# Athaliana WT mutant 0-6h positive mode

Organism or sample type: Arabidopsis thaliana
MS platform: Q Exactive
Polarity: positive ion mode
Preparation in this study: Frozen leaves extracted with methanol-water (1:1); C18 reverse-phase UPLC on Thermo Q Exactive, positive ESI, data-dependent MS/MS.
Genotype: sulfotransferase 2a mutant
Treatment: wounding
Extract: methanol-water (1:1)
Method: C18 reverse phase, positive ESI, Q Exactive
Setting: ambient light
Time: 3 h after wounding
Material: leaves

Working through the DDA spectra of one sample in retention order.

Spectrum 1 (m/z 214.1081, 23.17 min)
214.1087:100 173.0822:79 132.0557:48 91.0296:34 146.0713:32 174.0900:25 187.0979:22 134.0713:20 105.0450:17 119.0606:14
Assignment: The ion is C11H12N5+. Confidence 1.00.
Assigned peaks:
- 214.1087 = precursor
- 187.0979 = C10H11N4+
- 174.0900 = C9H10N4+•
- 173.0822 = C9H9N4+
- 146.0713 = C8H8N3+
- 134.0713 = C7H8N3+
- 132.0557 = C7H6N3+
- 119.0606 = C7H7N2+
- 105.0450 = C6H5N2+
- 91.0296 = C5H3N2+

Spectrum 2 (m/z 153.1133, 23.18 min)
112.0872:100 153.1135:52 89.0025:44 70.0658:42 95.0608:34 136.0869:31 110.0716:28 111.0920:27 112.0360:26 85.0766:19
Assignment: The ion is C7H13N4+. Confidence 0.97.
Assigned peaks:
- 153.1135 = precursor
- 136.0869 = C7H10N3+
- 112.0872 = C5H10N3+
- 111.0920 = C6H11N2+
- 110.0716 = C5H8N3+
- 95.0608 = C5H7N2+
- 85.0766 = C4H9N2+
- 70.0658 = C4H8N+

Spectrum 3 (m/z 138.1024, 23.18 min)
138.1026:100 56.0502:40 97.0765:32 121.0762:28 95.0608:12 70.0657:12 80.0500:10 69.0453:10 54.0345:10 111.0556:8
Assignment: The ion is C7H12N3+. Confidence 1.00.
Assigned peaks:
- 138.1026 = precursor
- 121.0762 = C7H9N2+
- 97.0765 = C5H9N2+
- 95.0608 = C5H7N2+
- 80.0500 = C5H6N+
- 70.0657 = C4H8N+
- 69.0453 = C3H5N2+
- 56.0502 = C3H6N+
- 54.0345 = C3H4N+

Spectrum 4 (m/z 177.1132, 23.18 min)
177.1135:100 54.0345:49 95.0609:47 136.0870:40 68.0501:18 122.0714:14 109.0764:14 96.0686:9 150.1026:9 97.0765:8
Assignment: The ion is C9H13N4+. Confidence 1.00.
Assigned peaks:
- 177.1135 = precursor
- 150.1026 = C8H12N3+
- 136.0870 = C7H10N3+
- 122.0714 = C6H8N3+
- 109.0764 = C6H9N2+
- 97.0765 = C5H9N2+
- 95.0609 = C5H7N2+
- 68.0501 = C4H6N+
- 54.0345 = C3H4N+

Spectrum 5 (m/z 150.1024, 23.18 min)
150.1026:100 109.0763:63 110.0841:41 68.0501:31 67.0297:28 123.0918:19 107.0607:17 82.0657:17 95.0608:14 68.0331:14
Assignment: The ion is C8H12N3+. Confidence 0.97.
Assigned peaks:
- 150.1026 = precursor
- 123.0918 = C7H11N2+
- 109.0763 = C6H9N2+
- 107.0607 = C6H7N2+
- 95.0608 = C5H7N2+
- 82.0657 = C5H8N+
- 68.0501 = C4H6N+
- 67.0297 = C3H3N2+

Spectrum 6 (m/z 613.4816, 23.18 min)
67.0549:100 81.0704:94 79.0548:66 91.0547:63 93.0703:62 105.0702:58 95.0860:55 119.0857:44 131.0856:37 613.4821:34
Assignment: C39H65O5+; most likely C39H64O5 as [M+H]+. No structure assigned. Class: Glycerolipids. Confidence 0.98.
Assigned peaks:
- 613.4821 = precursor
- 131.0856 = C10H11+
- 119.0857 = C9H11+
- 105.0702 = C8H9+
- 95.0860 = C7H11+
- 93.0703 = C7H9+
- 91.0547 = C7H7+
- 81.0704 = C6H9+
- 79.0548 = C6H7+
- 67.0549 = C5H7+

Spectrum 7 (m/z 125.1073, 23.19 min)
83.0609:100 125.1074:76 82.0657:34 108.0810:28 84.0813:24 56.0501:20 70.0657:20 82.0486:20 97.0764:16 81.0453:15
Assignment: The ion is C7H13N2+. Confidence 0.99.
Assigned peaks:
- 125.1074 = precursor
- 108.0810 = C7H10N+
- 97.0764 = C5H9N2+
- 84.0813 = C5H10N+
- 83.0609 = C4H7N2+
- 82.0657 = C5H8N+
- 81.0453 = C4H5N2+
- 70.0657 = C4H8N+
- 56.0501 = C3H6N+

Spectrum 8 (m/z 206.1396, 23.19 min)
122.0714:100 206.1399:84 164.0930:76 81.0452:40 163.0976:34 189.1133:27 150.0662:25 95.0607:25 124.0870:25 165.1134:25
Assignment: Best ion formula, uncertain: C10H16N5+. Confidence 0.81.
Assigned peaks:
- 206.1399 = precursor
- 189.1133 = C10H13N4+
- 165.1134 = C8H13N4+
- 164.0930 = C7H10N5+
- 163.0976 = C8H11N4+
- 124.0870 = C6H10N3+
- 122.0714 = C6H8N3+
- 95.0607 = C5H7N2+
- 81.0452 = C4H5N2+

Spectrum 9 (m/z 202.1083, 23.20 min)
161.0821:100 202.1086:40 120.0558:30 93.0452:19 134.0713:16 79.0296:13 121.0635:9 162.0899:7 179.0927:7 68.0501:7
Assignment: The ion is C10H12N5+. Confidence 1.00.
Assigned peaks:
- 202.1086 = precursor
- 161.0821 = C8H9N4+
- 134.0713 = C7H8N3+
- 120.0558 = C6H6N3+
- 93.0452 = C5H5N2+
- 79.0296 = C4H3N2+
- 68.0501 = C4H6N+

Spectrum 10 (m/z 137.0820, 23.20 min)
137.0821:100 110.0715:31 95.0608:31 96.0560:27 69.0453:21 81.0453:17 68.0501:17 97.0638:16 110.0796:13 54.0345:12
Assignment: The ion is C6H9N4+. Confidence 1.00.
Assigned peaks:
- 137.0821 = precursor
- 110.0715 = C5H8N3+
- 96.0560 = C4H6N3+
- 95.0608 = C5H7N2+
- 81.0453 = C4H5N2+
- 69.0453 = C3H5N2+
- 68.0501 = C4H6N+
- 54.0345 = C3H4N+

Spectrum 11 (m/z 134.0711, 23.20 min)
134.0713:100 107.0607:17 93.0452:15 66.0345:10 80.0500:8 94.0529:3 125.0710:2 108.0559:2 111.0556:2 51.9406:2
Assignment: The ion is C7H8N3+. Confidence 1.00.
Assigned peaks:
- 134.0713 = precursor
- 108.0559 = C5H6N3+
- 107.0607 = C6H7N2+
- 94.0529 = C5H6N2+•
- 93.0452 = C5H5N2+
- 80.0500 = C5H6N+
- 66.0345 = C4H4N+

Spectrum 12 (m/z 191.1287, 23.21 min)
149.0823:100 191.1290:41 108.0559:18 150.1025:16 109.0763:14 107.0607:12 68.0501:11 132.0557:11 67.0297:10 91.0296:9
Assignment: The ion is C10H15N4+. Confidence 0.99.
Assigned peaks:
- 191.1290 = precursor
- 150.1025 = C8H12N3+
- 149.0823 = C7H9N4+
- 132.0557 = C7H6N3+
- 109.0763 = C6H9N2+
- 108.0559 = C5H6N3+
- 107.0607 = C6H7N2+
- 91.0296 = C5H3N2+
- 68.0501 = C4H6N+
- 67.0297 = C3H3N2+

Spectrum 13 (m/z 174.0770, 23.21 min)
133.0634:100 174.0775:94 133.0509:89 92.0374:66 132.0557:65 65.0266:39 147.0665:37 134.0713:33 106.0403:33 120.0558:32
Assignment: The ion is C8H8N5+. Confidence 0.97.
Assigned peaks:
- 174.0775 = precursor
- 147.0665 = C7H7N4+
- 134.0713 = C7H8N3+
- 133.0634 = C7H7N3+•
- 133.0509 = C6H5N4+
- 132.0557 = C7H6N3+
- 120.0558 = C6H6N3+
- 106.0403 = C5H4N3+
- 92.0374 = C5H4N2+•
- 65.0266 = C4H3N+•

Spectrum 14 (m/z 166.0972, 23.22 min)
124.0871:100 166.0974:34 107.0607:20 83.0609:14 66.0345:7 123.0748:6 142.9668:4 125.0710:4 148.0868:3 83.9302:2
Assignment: The ion is C8H12N3O+. Confidence 1.00.
Assigned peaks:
- 166.0974 = precursor
- 124.0871 = C6H10N3+
- 107.0607 = C6H7N2+
- 83.0609 = C4H7N2+
- 66.0345 = C4H4N+

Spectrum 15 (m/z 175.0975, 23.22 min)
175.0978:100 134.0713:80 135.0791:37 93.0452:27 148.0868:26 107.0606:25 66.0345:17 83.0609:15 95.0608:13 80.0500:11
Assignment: The ion is C9H11N4+. Confidence 0.97.
Assigned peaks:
- 175.0978 = precursor
- 148.0868 = C8H10N3+
- 135.0791 = C7H9N3+•
- 134.0713 = C7H8N3+
- 107.0606 = C6H7N2+
- 95.0608 = C5H7N2+
- 93.0452 = C5H5N2+
- 83.0609 = C4H7N2+
- 80.0500 = C5H6N+
- 66.0345 = C4H4N+

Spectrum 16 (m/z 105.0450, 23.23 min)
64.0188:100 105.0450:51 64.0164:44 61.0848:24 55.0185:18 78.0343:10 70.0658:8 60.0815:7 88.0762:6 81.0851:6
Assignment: The ion is C6H5N2+. Possibly formed in the source. Confidence 0.94.
Assigned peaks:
- 105.0450 = precursor
- 78.0343 = C5H4N+
- 64.0188 = C4H2N+

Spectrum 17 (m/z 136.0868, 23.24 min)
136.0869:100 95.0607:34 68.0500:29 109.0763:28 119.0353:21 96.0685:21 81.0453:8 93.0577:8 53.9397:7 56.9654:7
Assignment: The ion is C7H10N3+. Confidence 0.99.
Assigned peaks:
- 136.0869 = precursor
- 109.0763 = C6H9N2+
- 95.0607 = C5H7N2+
- 93.0577 = C6H7N+•
- 81.0453 = C4H5N2+
- 68.0500 = C4H6N+

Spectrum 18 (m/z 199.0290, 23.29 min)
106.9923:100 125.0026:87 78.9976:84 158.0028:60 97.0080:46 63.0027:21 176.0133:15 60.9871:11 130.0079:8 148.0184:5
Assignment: Unassigned.

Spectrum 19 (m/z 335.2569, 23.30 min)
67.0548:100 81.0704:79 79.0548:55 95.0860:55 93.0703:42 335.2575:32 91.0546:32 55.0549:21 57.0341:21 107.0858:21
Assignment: The ion is C21H35O3+. Confidence 1.00.
Assigned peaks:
- 335.2575 = precursor
- 107.0858 = C8H11+
- 95.0860 = C7H11+
- 93.0703 = C7H9+
- 91.0546 = C7H7+
- 81.0704 = C6H9+
- 79.0548 = C6H7+
- 67.0548 = C5H7+
- 57.0341 = C3H5O+
- 55.0549 = C4H7+

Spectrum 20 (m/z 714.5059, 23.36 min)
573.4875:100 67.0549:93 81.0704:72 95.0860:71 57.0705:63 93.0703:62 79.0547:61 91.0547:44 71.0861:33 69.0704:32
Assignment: phosphatidylethanolamine; PE 34:3; C39H72NO8P; [M+H]+.
Assigned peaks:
- 573.4875 = C37H65O4+
- 95.0860 = C7H11+
- 93.0703 = C7H9+
- 91.0547 = C7H7+
- 81.0704 = C6H9+
- 79.0547 = C6H7+
- 71.0861 = C5H11+
- 69.0704 = C5H9+
- 67.0549 = C5H7+
- 57.0705 = C4H9+

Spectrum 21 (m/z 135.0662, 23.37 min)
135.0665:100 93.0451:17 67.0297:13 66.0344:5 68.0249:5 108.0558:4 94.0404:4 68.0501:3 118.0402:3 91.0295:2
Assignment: C6H7N4+; most likely C6H6N4 as [M+H]+. No structure assigned. Confidence 0.99.
Candidates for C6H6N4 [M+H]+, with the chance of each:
- (4-methylpyrimidin-2-yl)cyanamide, Cc1ccnc(NC#N)n1, p=13%
- 2,5-dimethylimidazo[4,5-d]imidazole, CC1=NC2=NC(C)=NC2=N1, p=4%
- not listed, p=83%
Assigned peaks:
- 135.0665 = precursor
- 118.0402 = C6H4N3+
- 108.0558 = C5H6N3+
- 94.0404 = C4H4N3+
- 93.0451 = C5H5N2+
- 91.0295 = C5H3N2+
- 68.0501 = C4H6N+
- 67.0297 = C3H3N2+
- 66.0344 = C4H4N+

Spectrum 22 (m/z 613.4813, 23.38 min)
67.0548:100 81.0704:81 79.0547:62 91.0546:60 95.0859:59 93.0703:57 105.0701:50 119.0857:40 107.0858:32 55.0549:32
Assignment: The ion is C39H65O5+. Class: Glycerolipids. Confidence 1.00.
Assigned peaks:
- 119.0857 = C9H11+
- 107.0858 = C8H11+
- 105.0701 = C8H9+
- 95.0859 = C7H11+
- 93.0703 = C7H9+
- 91.0546 = C7H7+
- 81.0704 = C6H9+
- 79.0547 = C6H7+
- 67.0548 = C5H7+
- 55.0549 = C4H7+

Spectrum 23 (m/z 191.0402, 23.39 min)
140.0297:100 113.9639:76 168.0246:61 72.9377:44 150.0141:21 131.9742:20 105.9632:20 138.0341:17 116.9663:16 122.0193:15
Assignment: No confident match or formula.

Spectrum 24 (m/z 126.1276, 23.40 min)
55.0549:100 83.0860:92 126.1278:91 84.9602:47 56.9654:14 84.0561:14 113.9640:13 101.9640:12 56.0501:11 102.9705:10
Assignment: The ion is C8H16N+. Confidence 0.99.
Assigned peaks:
- 126.1278 = precursor
- 83.0860 = C6H11+
- 56.0501 = C3H6N+
- 55.0549 = C4H7+

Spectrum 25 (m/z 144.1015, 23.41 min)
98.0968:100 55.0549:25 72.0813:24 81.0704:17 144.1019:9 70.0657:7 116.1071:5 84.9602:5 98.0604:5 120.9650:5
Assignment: The ion is C7H14NO2+. Confidence 1.00.
Assigned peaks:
- 144.1019 = precursor
- 116.1071 = C6H14NO+
- 98.0968 = C6H12N+
- 98.0604 = C5H8NO+
- 81.0704 = C6H9+
- 72.0813 = C4H10N+
- 70.0657 = C4H8N+
- 55.0549 = C4H7+

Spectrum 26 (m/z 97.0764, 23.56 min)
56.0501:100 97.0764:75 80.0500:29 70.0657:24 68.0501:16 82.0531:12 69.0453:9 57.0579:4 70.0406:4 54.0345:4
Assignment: The ion is C5H9N2+. Confidence 1.00.
Assigned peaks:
- 97.0764 = precursor
- 80.0500 = C5H6N+
- 70.0657 = C4H8N+
- 69.0453 = C3H5N2+
- 68.0501 = C4H6N+
- 56.0501 = C3H6N+

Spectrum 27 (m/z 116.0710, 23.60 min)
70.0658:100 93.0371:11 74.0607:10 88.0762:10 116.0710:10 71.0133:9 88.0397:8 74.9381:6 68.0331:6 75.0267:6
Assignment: C5H10NO2+; most likely C5H9NO2 as [M+H]+. No structure assigned. Class: Carboxylic acids and derivatives. Confidence 0.96.
Assigned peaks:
- 116.0710 = precursor
- 88.0762 = C4H10NO+
- 88.0397 = C3H6NO2+
- 74.0607 = C3H8NO+
- 71.0133 = C3H3O2+
- 70.0658 = C4H8N+

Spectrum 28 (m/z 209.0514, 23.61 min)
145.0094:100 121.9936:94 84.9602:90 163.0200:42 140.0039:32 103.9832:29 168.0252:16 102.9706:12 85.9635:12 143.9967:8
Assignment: No confident match or formula.

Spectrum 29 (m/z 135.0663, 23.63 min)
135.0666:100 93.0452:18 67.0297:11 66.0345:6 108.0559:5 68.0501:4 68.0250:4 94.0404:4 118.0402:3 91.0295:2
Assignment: C6H7N4+; most likely C6H6N4 as [M+H]+. No structure assigned. Confidence 0.99.
Candidates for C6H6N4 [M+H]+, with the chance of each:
- (4-methylpyrimidin-2-yl)cyanamide, Cc1ccnc(NC#N)n1, p=13%
- 2,5-dimethylimidazo[4,5-d]imidazole, CC1=NC2=NC(C)=NC2=N1, p=4%
- not listed, p=83%
Assigned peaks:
- 135.0666 = precursor
- 118.0402 = C6H4N3+
- 108.0559 = C5H6N3+
- 94.0404 = C4H4N3+
- 93.0452 = C5H5N2+
- 91.0295 = C5H3N2+
- 68.0501 = C4H6N+
- 67.0297 = C3H3N2+
- 66.0345 = C4H4N+

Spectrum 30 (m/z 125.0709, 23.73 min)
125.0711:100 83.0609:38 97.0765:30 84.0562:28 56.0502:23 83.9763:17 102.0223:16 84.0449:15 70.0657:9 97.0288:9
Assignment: The ion is C6H9N2O+. Confidence 0.94.
Assigned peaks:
- 125.0711 = precursor
- 97.0765 = C5H9N2+
- 84.0449 = C4H6NO+
- 83.0609 = C4H7N2+
- 70.0657 = C4H8N+
- 56.0502 = C3H6N+

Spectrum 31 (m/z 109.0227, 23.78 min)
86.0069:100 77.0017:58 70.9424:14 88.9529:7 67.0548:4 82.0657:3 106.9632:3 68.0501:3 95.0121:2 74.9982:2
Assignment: No confident match or formula.

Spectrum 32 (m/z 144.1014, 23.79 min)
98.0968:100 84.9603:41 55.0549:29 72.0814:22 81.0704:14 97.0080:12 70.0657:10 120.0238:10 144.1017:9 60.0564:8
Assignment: The ion is C7H14NO2+. Confidence 1.00.
Assigned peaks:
- 144.1017 = precursor
- 98.0968 = C6H12N+
- 81.0704 = C6H9+
- 72.0814 = C4H10N+
- 70.0657 = C4H8N+
- 55.0549 = C4H7+

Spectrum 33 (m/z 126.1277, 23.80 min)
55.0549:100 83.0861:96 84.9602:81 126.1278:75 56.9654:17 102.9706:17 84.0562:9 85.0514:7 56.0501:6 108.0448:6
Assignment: The ion is C8H16N+. Confidence 0.99.
Assigned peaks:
- 126.1278 = precursor
- 83.0861 = C6H11+
- 56.0501 = C3H6N+
- 55.0549 = C4H7+

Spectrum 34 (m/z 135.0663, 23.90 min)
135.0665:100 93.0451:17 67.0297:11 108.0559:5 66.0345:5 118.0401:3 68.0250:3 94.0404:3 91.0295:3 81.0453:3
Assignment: C6H7N4+; most likely C6H6N4 as [M+H]+. No structure assigned. Confidence 0.99.
Candidates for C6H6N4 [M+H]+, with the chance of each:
- (4-methylpyrimidin-2-yl)cyanamide, Cc1ccnc(NC#N)n1, p=13%
- 2,5-dimethylimidazo[4,5-d]imidazole, CC1=NC2=NC(C)=NC2=N1, p=4%
- not listed, p=83%
Assigned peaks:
- 135.0665 = precursor
- 118.0401 = C6H4N3+
- 108.0559 = C5H6N3+
- 94.0404 = C4H4N3+
- 93.0451 = C5H5N2+
- 91.0295 = C5H3N2+
- 81.0453 = C4H5N2+
- 67.0297 = C3H3N2+
- 66.0345 = C4H4N+

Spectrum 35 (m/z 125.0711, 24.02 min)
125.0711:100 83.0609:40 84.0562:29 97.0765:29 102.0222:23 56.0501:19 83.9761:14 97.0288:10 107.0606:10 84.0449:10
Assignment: The ion is C6H9N2O+. Confidence 0.94.
Assigned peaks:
- 125.0711 = precursor
- 107.0606 = C6H7N2+
- 97.0765 = C5H9N2+
- 84.0449 = C4H6NO+
- 83.0609 = C4H7N2+
- 56.0501 = C3H6N+

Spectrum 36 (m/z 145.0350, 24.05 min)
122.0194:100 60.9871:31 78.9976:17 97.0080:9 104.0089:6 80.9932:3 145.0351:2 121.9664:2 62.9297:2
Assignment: Unassigned.

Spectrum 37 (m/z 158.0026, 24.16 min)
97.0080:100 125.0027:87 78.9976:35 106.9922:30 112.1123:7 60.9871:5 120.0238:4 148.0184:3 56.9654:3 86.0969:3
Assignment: No annotation.

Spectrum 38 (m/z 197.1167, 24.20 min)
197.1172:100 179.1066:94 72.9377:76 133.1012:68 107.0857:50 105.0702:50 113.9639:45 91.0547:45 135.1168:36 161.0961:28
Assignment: C11H17O3+; most likely C11H16O3 as [M+H]+. No structure assigned. Confidence 0.94.
Candidates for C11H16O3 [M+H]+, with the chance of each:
- Loliolide, CC1(C)CC(O)CC2(C)OC(=O)C=C12, p=21%
- 2-hydroxy-8-methyl-10-oxatricyclo[5.4.0.04,8]undecan-9-one, CC12C(=O)OCC3C(O)CC1CCC32, p=8%
- 8-hydroxy-5,5-dimethyl-4-oxatricyclo[5.2.1.02,6]decan-3-one, CC1(C)OC(=O)C2C3CC(O)C(C3)C21, p=7%
- 1-hydroxy-8-methyl-4-oxatricyclo[4.3.1.13,8]undecan-5-one, CC12CC3CC(O)(CC(C1)C(=O)O3)C2, p=3%
- not listed, p=61%
Assigned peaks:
- 197.1172 = precursor
- 179.1066 = C11H15O2+
- 161.0961 = C11H13O+
- 135.1168 = C10H15+
- 133.1012 = C10H13+
- 107.0857 = C8H11+
- 105.0702 = C8H9+
- 91.0547 = C7H7+
